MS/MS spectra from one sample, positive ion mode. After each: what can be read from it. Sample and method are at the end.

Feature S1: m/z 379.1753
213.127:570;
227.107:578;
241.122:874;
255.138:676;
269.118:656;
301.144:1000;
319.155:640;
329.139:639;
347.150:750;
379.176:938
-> Composition C20H27O7+; not identified further. Estimated probability 1.00. RT = 7.6 min.
Annotated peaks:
- 379.176 = C20H27O7+ precursor
- 347.150 = C19H23O6+ (loss of CH4O)
- 329.139 = C19H21O5+ (loss of CH6O2)
- 319.155 = C18H23O5+ (loss of C2H4O2)
- 301.144 = C18H21O4+ (loss of C2H6O3)
- 269.118 = C17H17O3+
- 255.138 = C17H19O2+
- 241.122 = C16H17O2+
- 227.107 = C15H15O2+
- 213.127 = C15H17O+

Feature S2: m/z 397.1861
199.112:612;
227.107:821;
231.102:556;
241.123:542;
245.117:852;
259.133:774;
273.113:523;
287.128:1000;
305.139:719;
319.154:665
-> C20H29O8+; most likely C20H28O8 as [M+H]+. No structure assigned. Estimated probability 0.98. RT = 8.5 min.
Annotated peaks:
- 319.154 = C18H23O5+ (loss of C2H6O3)
- 305.139 = C17H21O5+ (loss of C3H8O3)
- 287.128 = C17H19O4+
- 259.133 = C16H19O3+
- 245.117 = C15H17O3+
- 231.102 = C14H15O3+
- 199.112 = C14H15O+

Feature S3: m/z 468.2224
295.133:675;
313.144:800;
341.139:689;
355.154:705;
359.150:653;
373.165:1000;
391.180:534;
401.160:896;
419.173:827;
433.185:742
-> C23H34NO9+; most likely C23H30O9 as [M+NH4]+. No structure assigned. Estimated probability 0.99. RT = 7.6 min.
Annotated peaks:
- 401.160 = C22H25O7+ (loss of CH9NO2)
- 373.165 = C21H25O6+ (loss of C2H9NO3)
- 359.150 = C20H23O6+
- 355.154 = C21H23O5+
- 341.139 = C20H21O5+

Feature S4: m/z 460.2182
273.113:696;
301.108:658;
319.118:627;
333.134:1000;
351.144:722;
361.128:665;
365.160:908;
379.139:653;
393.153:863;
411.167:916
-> C21H34NO10+; most likely C21H30O10 as [M+NH4]+. No structure assigned. Estimated probability 0.91. RT = 7.7 min.
Annotated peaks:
- 411.167 = C20H27O9+ (loss of CH7NO)
- 379.139 = C19H23O8+ (loss of C2H11NO2)
- 365.160 = C19H25O7+ (loss of C2H9NO3)
- 361.128 = C19H21O7+ (loss of C2H13NO3)
- 351.144 = C18H23O7+
- 333.134 = C18H21O6+

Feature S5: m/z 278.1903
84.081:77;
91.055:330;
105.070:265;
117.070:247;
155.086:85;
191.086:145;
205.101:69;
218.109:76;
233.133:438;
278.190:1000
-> Level 2: Amitriptyline | C20H23N | [M+H]+ | CN(C)CCC=C1c2ccccc2CCc2ccccc21. RT = 7.5 min.
Annotated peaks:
- 278.190 = C20H24N+ precursor
- 233.133 = C18H17+ (loss of C2H7N)
- 218.109 = C17H14+•
- 205.101 = C16H13+ (piece *C=C1c2ccccc2CCc2ccccc21)
- 191.086 = C15H11+ (loss of C5H13N)
- 155.086 = C12H11+
- 117.070 = C9H9+
- 105.070 = C8H9+
- 91.055 = C7H7+ benzyl/tropylium
- 84.081 = C5H10N+

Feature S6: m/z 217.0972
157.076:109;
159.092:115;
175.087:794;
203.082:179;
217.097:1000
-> C12H13N2O2+; most likely C12H12N2O2 as [M+H]+. No structure assigned. Estimated probability 0.99. RT = 7.5 min.
Annotated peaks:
- 217.097 = C12H13N2O2+ precursor
- 203.082 = C11H11N2O2+ (loss of CH2)
- 175.087 = C10H11N2O+ (loss of C2H2O)
- 159.092 = C10H11N2+ (loss of C2H2O2)
- 157.076 = C10H9N2+ (loss of C2H4O2)

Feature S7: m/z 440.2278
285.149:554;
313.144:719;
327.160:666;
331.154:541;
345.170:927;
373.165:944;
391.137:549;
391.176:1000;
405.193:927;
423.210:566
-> C22H34NO8+; most likely C22H30O8 as [M+NH4]+. No structure assigned. Estimated probability 0.99. RT = 8.0 min.
Annotated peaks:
- 405.193 = C22H29O7+ (loss of H2O + NH3)
- 391.176 = C21H27O7+ (loss of CH7NO)
- 373.165 = C21H25O6+ (loss of CH9NO2)
- 345.170 = C20H25O5+ (loss of C2H9NO3)
- 331.154 = C19H23O5+
- 327.160 = C20H23O4+
- 313.144 = C19H21O4+

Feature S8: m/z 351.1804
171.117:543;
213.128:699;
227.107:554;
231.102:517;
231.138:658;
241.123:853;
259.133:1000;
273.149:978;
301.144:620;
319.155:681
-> Composition C19H27O6+; not identified further. Estimated probability 1.00. RT = 8.5 min.
Annotated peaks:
- 319.155 = C18H23O5+ (loss of CH4O)
- 301.144 = C18H21O4+ (loss of CH6O2)
- 273.149 = C17H21O3+ (loss of C2H6O3)
- 259.133 = C16H19O3+ (loss of C3H8O3)
- 241.123 = C16H17O2+
- 231.138 = C15H19O2+
- 231.102 = C14H15O3+
- 213.128 = C15H17O+
- 171.117 = C13H15+

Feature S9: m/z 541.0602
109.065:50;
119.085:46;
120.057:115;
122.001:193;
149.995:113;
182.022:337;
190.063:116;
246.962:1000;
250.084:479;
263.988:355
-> Not annotated. RT = 7.9 min

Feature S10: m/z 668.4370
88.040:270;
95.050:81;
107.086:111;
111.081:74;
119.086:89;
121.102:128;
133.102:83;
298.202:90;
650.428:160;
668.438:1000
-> Composition C36H62NO10+; not identified further. Estimated probability 0.99. RT = 8.3 min.
Annotated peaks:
- 668.438 = C36H62NO10+ precursor
- 650.428 = C36H60NO9+ (loss of H2O)
- 298.202 = C16H28NO4+
- 133.102 = C10H13+
- 121.102 = C9H13+
- 119.086 = C9H11+
- 111.081 = C7H11O+
- 107.086 = C8H11+
- 95.050 = C6H7O+
- 88.040 = C3H6NO2+

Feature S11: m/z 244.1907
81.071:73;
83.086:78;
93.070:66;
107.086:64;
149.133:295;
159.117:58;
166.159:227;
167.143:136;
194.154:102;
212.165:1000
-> C13H26NO3+; most likely C13H25NO3 as [M+H]+. No structure assigned. Class: Fatty Acyls. Estimated probability 1.00. RT = 8.3 min.
Annotated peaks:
- 212.165 = C12H22NO2+ (loss of CH4O)
- 194.154 = C12H20NO+ (loss of CH6O2)
- 167.143 = C11H19O+ (loss of C2H7NO2)
- 166.159 = C11H20N+ (loss of C2H6O3)
- 159.117 = C12H15+ (loss of CH11NO3)
- 149.133 = C11H17+ (loss of C2H9NO3)
- 107.086 = C8H11+
- 93.070 = C7H9+
- 83.086 = C6H11+
- 81.071 = C6H9+

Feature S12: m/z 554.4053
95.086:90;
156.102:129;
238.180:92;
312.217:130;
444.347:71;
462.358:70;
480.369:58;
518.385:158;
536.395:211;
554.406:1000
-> C31H56NO7+; most likely C31H55NO7 as [M+H]+. No structure assigned. Estimated probability 0.88. RT = 8.4 min.
Annotated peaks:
- 554.406 = C31H56NO7+ precursor
- 536.395 = C31H54NO6+ (loss of H2O)
- 518.385 = C31H52NO5+ (loss of 2 H2O)
- 480.369 = C28H50NO5+ (loss of C3H6O2)
- 462.358 = C28H48NO4+ (loss of C3H8O3)
- 444.347 = C28H46NO3+
- 312.217 = C17H30NO4+
- 238.180 = C14H24NO2+
- 156.102 = C8H14NO2+
- 95.086 = C7H11+

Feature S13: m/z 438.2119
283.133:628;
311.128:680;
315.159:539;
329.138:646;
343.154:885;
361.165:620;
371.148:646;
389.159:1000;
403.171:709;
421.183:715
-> C22H32NO8+; most likely C22H28O8 as [M+NH4]+. No structure assigned. Estimated probability 0.98. RT = 8.2 min.
Annotated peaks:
- 389.159 = C21H25O7+ (loss of CH7NO)
- 371.148 = C21H23O6+ (loss of CH9NO2)
- 361.165 = C20H25O6+ (loss of C2H7NO2)
- 343.154 = C20H23O5+ (loss of C2H9NO3)
- 329.138 = C19H21O5+
- 315.159 = C19H23O4+
- 311.128 = C19H19O4+

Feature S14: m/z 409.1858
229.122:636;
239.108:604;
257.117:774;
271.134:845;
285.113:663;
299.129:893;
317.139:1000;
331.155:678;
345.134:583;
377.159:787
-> C21H29O8+; most likely C21H28O8 as [M+H]+. No structure assigned. Estimated probability 0.96. RT = 8.4 min.
Annotated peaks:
- 377.159 = C20H25O7+ (loss of CH4O)
- 345.134 = C19H21O6+ (loss of C2H8O2)
- 331.155 = C19H23O5+ (loss of C2H6O3)
- 317.139 = C18H21O5+ (loss of C3H8O3)
- 299.129 = C18H19O4+
- 271.134 = C17H19O3+
- 257.117 = C16H17O3+
- 229.122 = C15H17O2+

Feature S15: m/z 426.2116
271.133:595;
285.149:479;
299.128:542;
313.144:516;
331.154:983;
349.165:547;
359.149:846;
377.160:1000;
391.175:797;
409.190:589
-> C21H32NO8+; most likely C21H28O8 as [M+NH4]+. No structure assigned. Estimated probability 0.96. RT = 7.7 min.
Annotated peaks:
- 391.175 = C21H27O7+ (loss of H2O + NH3)
- 377.160 = C20H25O7+ (loss of CH7NO)
- 359.149 = C20H23O6+ (loss of CH9NO2)
- 349.165 = C19H25O6+ (loss of C2H7NO2)
- 331.154 = C19H23O5+ (loss of C2H9NO3)
- 313.144 = C19H21O4+
- 299.128 = C18H19O4+
- 285.149 = C18H21O3+

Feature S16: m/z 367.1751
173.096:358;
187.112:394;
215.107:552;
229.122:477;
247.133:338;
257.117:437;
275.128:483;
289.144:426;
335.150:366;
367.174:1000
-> Composition C19H27O7+; not identified further. Estimated probability 1.00. RT = 8.5 min.
Annotated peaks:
- 367.174 = C19H27O7+ precursor
- 335.150 = C18H23O6+ (loss of CH4O)
- 289.144 = C17H21O4+ (loss of C2H6O3)
- 275.128 = C16H19O4+ (loss of C3H8O3)
- 257.117 = C16H17O3+
- 247.133 = C15H19O3+
- 229.122 = C15H17O2+
- 215.107 = C14H15O2+
- 187.112 = C13H15O+
- 173.096 = C12H13O+

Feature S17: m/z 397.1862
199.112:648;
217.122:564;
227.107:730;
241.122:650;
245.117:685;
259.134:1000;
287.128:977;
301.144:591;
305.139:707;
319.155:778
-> C20H29O8+; most likely C20H28O8 as [M+H]+. No structure assigned. Estimated probability 0.98. RT = 8.1 min.
Annotated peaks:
- 319.155 = C18H23O5+ (loss of C2H6O3)
- 305.139 = C17H21O5+ (loss of C3H8O3)
- 301.144 = C18H21O4+ (loss of C2H8O4)
- 287.128 = C17H19O4+
- 259.134 = C16H19O3+
- 245.117 = C15H17O3+
- 217.122 = C14H17O2+
- 199.112 = C14H15O+

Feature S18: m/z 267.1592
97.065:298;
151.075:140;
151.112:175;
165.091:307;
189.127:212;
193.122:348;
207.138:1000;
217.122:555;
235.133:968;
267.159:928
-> Composition C15H23O4+; not identified further. Estimated probability 1.00. RT = 7.8 min.
Annotated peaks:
- 267.159 = C15H23O4+ precursor
- 235.133 = C14H19O3+ (loss of CH4O)
- 217.122 = C14H17O2+ (loss of CH6O2)
- 207.138 = C13H19O2+ (loss of C2H4O2)
- 193.122 = C12H17O2+ (loss of C3H6O2)
- 189.127 = C13H17O+ (loss of C2H6O3)
- 165.091 = C10H13O2+
- 151.112 = C10H15O+
- 151.075 = C9H11O2+
- 97.065 = C6H9O+

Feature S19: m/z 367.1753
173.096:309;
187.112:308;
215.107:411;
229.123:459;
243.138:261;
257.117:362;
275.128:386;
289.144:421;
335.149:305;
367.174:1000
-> Composition C19H27O7+; not identified further. Estimated probability 1.00. RT = 7.9 min.
Annotated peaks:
- 367.174 = C19H27O7+ precursor
- 335.149 = C18H23O6+ (loss of CH4O)
- 289.144 = C17H21O4+ (loss of C2H6O3)
- 275.128 = C16H19O4+ (loss of C3H8O3)
- 257.117 = C16H17O3+
- 243.138 = C16H19O2+
- 229.123 = C15H17O2+
- 215.107 = C14H15O2+
- 187.112 = C13H15O+
- 173.096 = C12H13O+

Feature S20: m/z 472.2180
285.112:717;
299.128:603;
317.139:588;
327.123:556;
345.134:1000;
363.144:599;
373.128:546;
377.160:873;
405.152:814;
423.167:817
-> C22H34NO10+; most likely C22H30O10 as [M+NH4]+. No structure assigned. Estimated probability 0.96. RT = 7.4 min.
Annotated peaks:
- 423.167 = C21H27O9+ (loss of CH7NO)
- 377.160 = C20H25O7+ (loss of C2H9NO3)
- 373.128 = C20H21O7+ (loss of C2H13NO3)
- 363.144 = C19H23O7+
- 345.134 = C19H21O6+
- 327.123 = C19H19O5+

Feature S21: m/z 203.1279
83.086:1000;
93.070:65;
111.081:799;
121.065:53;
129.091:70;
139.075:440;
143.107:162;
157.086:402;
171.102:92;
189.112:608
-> C10H19O4+; most likely C10H18O4 as [M+H]+. No structure assigned. Class: Fatty Acyls. Estimated probability 0.99. RT = 8.2 min.
Annotated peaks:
- 189.112 = C9H17O4+ (loss of CH2)
- 171.102 = C9H15O3+ (loss of CH4O)
- 157.086 = C8H13O3+ (loss of C2H6O)
- 143.107 = C8H15O2+ (loss of C2H4O2)
- 139.075 = C8H11O2+ (loss of C2H8O2)
- 129.091 = C7H13O2+ (loss of C3H6O2)
- 121.065 = C8H9O+ (loss of C2H10O3)
- 111.081 = C7H11O+ (loss of C3H8O3)
- 93.070 = C7H9+
- 83.086 = C6H11+
Candidates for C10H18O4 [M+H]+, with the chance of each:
- 8-ethoxy-8-oxooctanoic acid, CCOC(=O)CCCCCCC(=O)O (0.18)
- Dimethyl suberate, COC(=O)CCCCCCC(=O)OC (0.13)
- Sebacic acid, O=C(O)CCCCCCCCC(=O)O (0.09)
- COC(=O)CCCCCCCC(=O)O (0.08)
- something else (0.52)

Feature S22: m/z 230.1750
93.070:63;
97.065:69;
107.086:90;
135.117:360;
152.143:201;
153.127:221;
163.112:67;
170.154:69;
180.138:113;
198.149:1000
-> C12H24NO3+; most likely C12H23NO3 as [M+H]+. No structure assigned. Estimated probability 1.00. RT = 7.5 min.
Annotated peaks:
- 198.149 = C11H20NO2+ (loss of CH4O)
- 180.138 = C11H18NO+ (loss of CH6O2)
- 170.154 = C10H20NO+ (loss of C2H4O2)
- 163.112 = C11H15O+ (loss of CH9NO2)
- 153.127 = C10H17O+ (loss of C2H7NO2)
- 152.143 = C10H18N+ (loss of C2H6O3)
- 135.117 = C10H15+ (loss of C2H9NO3)
- 107.086 = C8H11+
- 97.065 = C6H9O+
- 93.070 = C7H9+

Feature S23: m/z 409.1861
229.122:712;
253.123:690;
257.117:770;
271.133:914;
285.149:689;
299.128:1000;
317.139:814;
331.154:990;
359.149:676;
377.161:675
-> Not annotated. RT = 7.9 min

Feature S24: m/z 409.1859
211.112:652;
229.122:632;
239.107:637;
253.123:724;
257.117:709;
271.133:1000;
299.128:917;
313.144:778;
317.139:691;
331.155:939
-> Unknown. RT = 7.7 min

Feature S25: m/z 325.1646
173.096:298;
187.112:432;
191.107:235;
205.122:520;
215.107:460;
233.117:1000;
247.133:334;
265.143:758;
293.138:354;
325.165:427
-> C17H25O6+; most likely C17H24O6 as [M+H]+. No structure assigned. Estimated probability 0.86. RT = 8.0 min.
Annotated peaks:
- 325.165 = C17H25O6+ precursor
- 293.138 = C16H21O5+ (loss of CH4O)
- 265.143 = C15H21O4+ (loss of C2H4O2)
- 247.133 = C15H19O3+ (loss of C2H6O3)
- 233.117 = C14H17O3+ (loss of C3H8O3)
- 215.107 = C14H15O2+
- 205.122 = C13H17O2+
- 191.107 = C12H15O2+
- 187.112 = C13H15O+
- 173.096 = C12H13O+

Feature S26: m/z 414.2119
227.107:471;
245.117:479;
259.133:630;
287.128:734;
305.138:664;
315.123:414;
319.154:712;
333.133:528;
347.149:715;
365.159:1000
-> C20H32NO8+; most likely C20H28O8 as [M+NH4]+. No structure assigned. Estimated probability 0.99. RT = 8.4 min.
Annotated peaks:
- 365.159 = C19H25O7+ (loss of CH7NO)
- 347.149 = C19H23O6+ (loss of CH9NO2)
- 333.133 = C18H21O6+ (loss of C2H11NO2)
- 319.154 = C18H23O5+ (loss of C2H9NO3)
- 315.123 = C18H19O5+ (loss of C2H13NO3)
- 305.138 = C17H21O5+
- 287.128 = C17H19O4+
- 227.107 = C15H15O2+

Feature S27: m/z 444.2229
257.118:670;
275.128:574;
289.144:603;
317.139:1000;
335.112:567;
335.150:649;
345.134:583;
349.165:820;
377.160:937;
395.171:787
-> C21H34NO9+; most likely C21H30O9 as [M+NH4]+. No structure assigned. Estimated probability 0.98. RT = 7.7 min.
Annotated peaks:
- 395.171 = C20H27O8+ (loss of CH7NO)
- 377.160 = C20H25O7+ (loss of CH9NO2)
- 349.165 = C19H25O6+ (loss of C2H9NO3)
- 345.134 = C19H21O6+ (loss of C2H13NO3)
- 335.150 = C18H23O6+
- 317.139 = C18H21O5+

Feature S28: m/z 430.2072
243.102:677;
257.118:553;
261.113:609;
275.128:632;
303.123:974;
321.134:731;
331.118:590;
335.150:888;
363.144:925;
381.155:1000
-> C20H32NO9+; most likely C20H28O9 as [M+NH4]+. No structure assigned. Estimated probability 0.98. RT = 7.5 min.
Annotated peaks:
- 381.155 = C19H25O8+ (loss of CH7NO)
- 363.144 = C19H23O7+ (loss of CH9NO2)
- 335.150 = C18H23O6+ (loss of C2H9NO3)
- 331.118 = C18H19O6+ (loss of C2H13NO3)
- 321.134 = C17H21O6+
- 303.123 = C17H19O5+

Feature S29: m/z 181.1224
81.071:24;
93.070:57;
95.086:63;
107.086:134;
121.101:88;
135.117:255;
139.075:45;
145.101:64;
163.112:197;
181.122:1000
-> Dihydroactinidiolide, C11H16O2, [M+H]+, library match (level 2). SMILES C1CC(C)(C)C2=CC(=O)OC2(C)C1. RT = 7.8 min.
Annotated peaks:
- 181.122 = C11H17O2+ precursor
- 163.112 = C11H15O+ (loss of H2O)
- 145.101 = C11H13+ (loss of 2 H2O)
- 139.075 = C8H11O2+ (loss of C3H6)
- 135.117 = C10H15+ (loss of CH2O2)
- 121.101 = C9H13+ (loss of C2H4O2)
- 107.086 = C8H11+ (loss of C3H6O2)
- 95.086 = C7H11+ (loss of C4H6O2)
- 93.070 = C7H9+ (loss of C4H8O2)
- 81.071 = C6H9+

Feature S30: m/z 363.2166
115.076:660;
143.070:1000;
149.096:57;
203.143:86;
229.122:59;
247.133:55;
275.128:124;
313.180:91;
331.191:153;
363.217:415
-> Composition C21H31O5+; not identified further. Estimated probability 1.00. RT = 8.5 min.
Annotated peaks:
- 363.217 = C21H31O5+ precursor
- 331.191 = C20H27O4+ (loss of CH4O)
- 313.180 = C20H25O3+ (loss of CH6O2)
- 275.128 = C16H19O4+ (loss of C5H12O)
- 247.133 = C15H19O3+
- 229.122 = C15H17O2+
- 203.143 = C14H19O+
- 149.096 = C10H13O+
- 143.070 = C7H11O3+
- 115.076 = C6H11O2+

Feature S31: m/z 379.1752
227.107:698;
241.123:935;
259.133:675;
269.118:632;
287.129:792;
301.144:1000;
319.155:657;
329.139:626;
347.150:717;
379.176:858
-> Composition C20H27O7+; not identified further. Estimated probability 1.00. RT = 8.0 min.
Annotated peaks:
- 379.176 = C20H27O7+ precursor
- 347.150 = C19H23O6+ (loss of CH4O)
- 329.139 = C19H21O5+ (loss of CH6O2)
- 319.155 = C18H23O5+ (loss of C2H4O2)
- 301.144 = C18H21O4+ (loss of C2H6O3)
- 287.129 = C17H19O4+ (loss of C3H8O3)
- 269.118 = C17H17O3+
- 259.133 = C16H19O3+
- 241.123 = C16H17O2+
- 227.107 = C15H15O2+

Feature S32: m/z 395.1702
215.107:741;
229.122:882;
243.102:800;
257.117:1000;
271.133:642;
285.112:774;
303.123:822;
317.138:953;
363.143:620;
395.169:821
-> Composition C20H27O8+; not identified further. Estimated probability 1.00. May be an in-source fragment of S27. RT = 7.7 min.
Annotated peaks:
- 395.169 = C20H27O8+ precursor
- 317.138 = C18H21O5+ (loss of C2H6O3)
- 303.123 = C17H19O5+ (loss of C3H8O3)
- 285.112 = C17H17O4+
- 271.133 = C17H19O3+
- 257.117 = C16H17O3+
- 243.102 = C15H15O3+
- 229.122 = C15H17O2+
- 215.107 = C14H15O2+

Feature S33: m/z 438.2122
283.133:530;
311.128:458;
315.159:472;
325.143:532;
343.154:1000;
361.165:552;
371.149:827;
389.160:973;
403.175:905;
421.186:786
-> Composition C22H32NO8+; not identified further. Estimated probability 0.99. RT = 7.7 min.
Annotated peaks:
- 421.186 = C22H29O8+ (loss of NH3)
- 403.175 = C22H27O7+ (loss of H2O + NH3)
- 389.160 = C21H25O7+ (loss of CH7NO)
- 371.149 = C21H23O6+ (loss of CH9NO2)
- 361.165 = C20H25O6+ (loss of C2H7NO2)
- 343.154 = C20H23O5+ (loss of C2H9NO3)
- 325.143 = C20H21O4+
- 315.159 = C19H23O4+
- 311.128 = C19H19O4+

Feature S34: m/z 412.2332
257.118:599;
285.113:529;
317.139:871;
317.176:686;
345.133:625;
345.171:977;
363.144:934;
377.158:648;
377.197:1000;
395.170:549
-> C21H34NO7+; most likely C21H30O7 as [M+NH4]+. No structure assigned. Estimated probability 0.96. RT = 7.5 min.
Annotated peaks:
- 377.197 = C21H29O6+ (loss of H2O + NH3)
- 345.171 = C20H25O5+ (loss of CH9NO2)
- 317.176 = C19H25O4+ (loss of C2H9NO3)
- 317.139 = C18H21O5+ (loss of C3H13NO2)

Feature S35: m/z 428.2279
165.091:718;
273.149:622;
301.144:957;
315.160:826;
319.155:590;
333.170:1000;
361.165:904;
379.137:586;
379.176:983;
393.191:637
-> C21H34NO8+; most likely C21H30O8 as [M+NH4]+. No structure assigned. Estimated probability 0.97. RT = 8.3 min.
Annotated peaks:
- 393.191 = C21H29O7+ (loss of H2O + NH3)
- 379.176 = C20H27O7+ (loss of CH7NO)
- 361.165 = C20H25O6+ (loss of CH9NO2)
- 333.170 = C19H25O5+ (loss of C2H9NO3)
- 319.155 = C18H23O5+
- 315.160 = C19H23O4+
- 301.144 = C18H21O4+
- 165.091 = C10H13O2+

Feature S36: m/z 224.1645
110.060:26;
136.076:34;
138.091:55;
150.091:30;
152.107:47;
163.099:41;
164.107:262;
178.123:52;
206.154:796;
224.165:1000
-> C13H22NO2+; most likely C13H21NO2 as [M+H]+. No structure assigned. Estimated probability 0.85. RT = 8.2 min.
Annotated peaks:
- 224.165 = C13H22NO2+ precursor
- 206.154 = C13H20NO+ (loss of H2O)
- 178.123 = C11H16NO+ (loss of C2H6O)
- 164.107 = C10H14NO+ (loss of C3H8O)
- 152.107 = C9H14NO+ (loss of C4H8O)
- 138.091 = C8H12NO+ (loss of C5H10O)
- 136.076 = C8H10NO+ (loss of C5H12O)

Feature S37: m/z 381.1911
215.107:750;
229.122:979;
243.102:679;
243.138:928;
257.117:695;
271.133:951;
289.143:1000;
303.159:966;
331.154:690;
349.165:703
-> C20H29O7+; most likely C20H28O7 as [M+H]+. No structure assigned. Estimated probability 0.95. RT = 8.7 min.
Annotated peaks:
- 349.165 = C19H25O6+ (loss of CH4O)
- 331.154 = C19H23O5+ (loss of CH6O2)
- 303.159 = C18H23O4+ (loss of C2H6O3)
- 289.143 = C17H21O4+ (loss of C3H8O3)
- 271.133 = C17H19O3+
- 243.138 = C16H19O2+
- 229.122 = C15H17O2+
- 215.107 = C14H15O2+

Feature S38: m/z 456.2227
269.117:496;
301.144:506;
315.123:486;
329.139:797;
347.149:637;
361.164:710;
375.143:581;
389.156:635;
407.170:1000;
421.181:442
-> C22H34NO9+; most likely C22H30O9 as [M+NH4]+. No structure assigned. Estimated probability 0.98. RT = 8.5 min.
Annotated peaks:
- 407.170 = C21H27O8+ (loss of CH7NO)
- 375.143 = C20H23O7+ (loss of C2H11NO2)
- 361.164 = C20H25O6+ (loss of C2H9NO3)
- 347.149 = C19H23O6+
- 329.139 = C19H21O5+

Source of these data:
Source given for the study: environmental samples
MS platform: Q Exactive
Preparation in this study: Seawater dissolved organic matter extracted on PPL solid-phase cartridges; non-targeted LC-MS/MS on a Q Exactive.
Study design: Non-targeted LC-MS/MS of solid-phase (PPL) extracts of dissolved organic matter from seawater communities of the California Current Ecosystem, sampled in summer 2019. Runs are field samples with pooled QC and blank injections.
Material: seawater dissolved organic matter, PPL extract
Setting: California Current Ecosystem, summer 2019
Extract: PPL solid-phase extraction
Dataset: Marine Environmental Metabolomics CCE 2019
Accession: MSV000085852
